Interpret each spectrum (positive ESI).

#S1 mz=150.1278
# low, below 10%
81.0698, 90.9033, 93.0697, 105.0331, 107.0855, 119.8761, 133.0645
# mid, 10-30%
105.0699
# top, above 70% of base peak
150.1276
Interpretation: The ion is C10H16N+. Confidence 1.00. Retention time: 365 s.
Fragment ions: 81.0698 = C6H9+; 93.0697 = C7H9+; 105.0699 = C8H9+; 107.0855 = C8H11+; 150.1276 = C10H16N+ (precursor)

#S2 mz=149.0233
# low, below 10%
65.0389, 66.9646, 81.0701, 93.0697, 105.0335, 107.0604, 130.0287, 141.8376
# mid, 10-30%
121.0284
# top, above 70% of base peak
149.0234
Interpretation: The ion is C8H5O3+. Confidence 0.99. Retention time: 366 s.
Fragment ions: 65.0389 = C5H5+; 105.0335 = C7H5O+; 121.0284 = C7H5O2+; 149.0234 = C8H5O3+ (precursor)

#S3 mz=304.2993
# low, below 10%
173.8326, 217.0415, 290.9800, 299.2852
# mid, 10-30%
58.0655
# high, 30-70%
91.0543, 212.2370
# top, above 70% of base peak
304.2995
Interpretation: [M]+ of C21H38N: Benzododecinium, CCCCCCCCCCCC[N+](C)(C)Cc1ccccc1, or an isomer much like it. Confidence 0.95. Retention time: 371 s.
Fragment ions: 58.0655 = C3H8N+; 91.0543 = C7H7+; 212.2370 = C14H30N+; 304.2995 = C21H38N+ (precursor)
Structure candidates for C21H38N [M]+, most likely first: Benzododecinium, CCCCCCCCCCCC[N+](C)(C)Cc1ccccc1, p=0.95; not listed, p=0.05

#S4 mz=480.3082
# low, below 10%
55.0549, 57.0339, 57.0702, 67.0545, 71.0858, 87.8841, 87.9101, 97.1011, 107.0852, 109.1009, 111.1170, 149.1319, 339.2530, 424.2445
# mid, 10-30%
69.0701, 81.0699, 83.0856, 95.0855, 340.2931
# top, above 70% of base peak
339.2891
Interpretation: Fragments are those of a lysophosphatidylethanolamine. Mass fits LPE 18:1, C23H46NO7P, as [M+H]+. Retention time: 374 s.
Fragment ions: 57.0339 = C3H5O+; 57.0702 = C4H9+; 67.0545 = C5H7+; 69.0701 = C5H9+; 81.0699 = C6H9+; 83.0856 = C6H11+; 95.0855 = C7H11+; 97.1011 = C7H13+; 109.1009 = C8H13+; 339.2891 = C21H39O3+

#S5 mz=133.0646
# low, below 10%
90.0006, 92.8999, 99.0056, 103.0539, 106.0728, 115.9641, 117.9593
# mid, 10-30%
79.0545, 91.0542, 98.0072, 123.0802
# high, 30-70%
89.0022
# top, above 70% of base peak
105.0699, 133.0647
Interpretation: The ion is C9H9O+. Class: Benzene and substituted derivatives. Confidence 1.00. Retention time: 381 s.
Fragment ions: 79.0545 = C6H7+; 91.0542 = C7H7+; 105.0699 = C8H9+; 133.0647 = C9H9O+ (precursor)

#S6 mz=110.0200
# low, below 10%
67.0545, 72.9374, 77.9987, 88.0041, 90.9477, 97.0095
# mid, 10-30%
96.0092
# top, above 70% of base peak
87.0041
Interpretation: Unassigned. Retention time: 381 s.

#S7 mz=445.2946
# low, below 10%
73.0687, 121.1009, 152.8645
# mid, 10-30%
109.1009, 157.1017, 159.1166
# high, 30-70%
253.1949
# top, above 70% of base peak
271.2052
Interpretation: Ion C27H41O5+, likely [M+H]+ of C27H40O5; structure open. Class: Steroids and steroid derivatives. Confidence 0.96. Retention time: 387 s.
Fragment ions: 109.1009 = C8H13+; 121.1009 = C9H13+; 157.1017 = C12H13+; 159.1166 = C12H15+; 253.1949 = C19H25+; 271.2052 = C19H27O+

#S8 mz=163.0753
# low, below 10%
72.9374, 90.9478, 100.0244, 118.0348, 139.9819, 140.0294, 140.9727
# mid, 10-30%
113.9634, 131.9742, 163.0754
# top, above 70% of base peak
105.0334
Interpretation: The ion is C10H11O2+. Confidence 0.92. Retention time: 392 s.
Fragment ions: 105.0334 = C7H5O+; 163.0754 = C10H11O2+ (precursor)
Structure candidates, most likely first: Benzoylacetone, CC(=O)CC(=O)c1ccccc1 as [M+H]+, p=0.30; Allyl benzoate, C=CCOC(=O)c1ccccc1 as [M+H]+, p=0.06; 2-hydroxypropyl benzoate, CC(O)COC(=O)c1ccccc1 as [M+H-H2O]+, p=0.05; 3-hydroxypropyl benzoate, O=C(OCCCO)c1ccccc1 as [M+H-H2O]+, p=0.03; not listed, p=0.56

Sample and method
Source: Homo sapiens
Instrument: Q Exactive
Run details: material: blood plasma; sampling clock time: 23:15; extract: methanol-water (4:1); clinical group: sleep deprivation; method: C18 positive mode Q Exactive; time: Visit1
Dataset: ONR Primary - Human-Plasma
Tags: GNPS, metabolomics, sleep, humans
Repository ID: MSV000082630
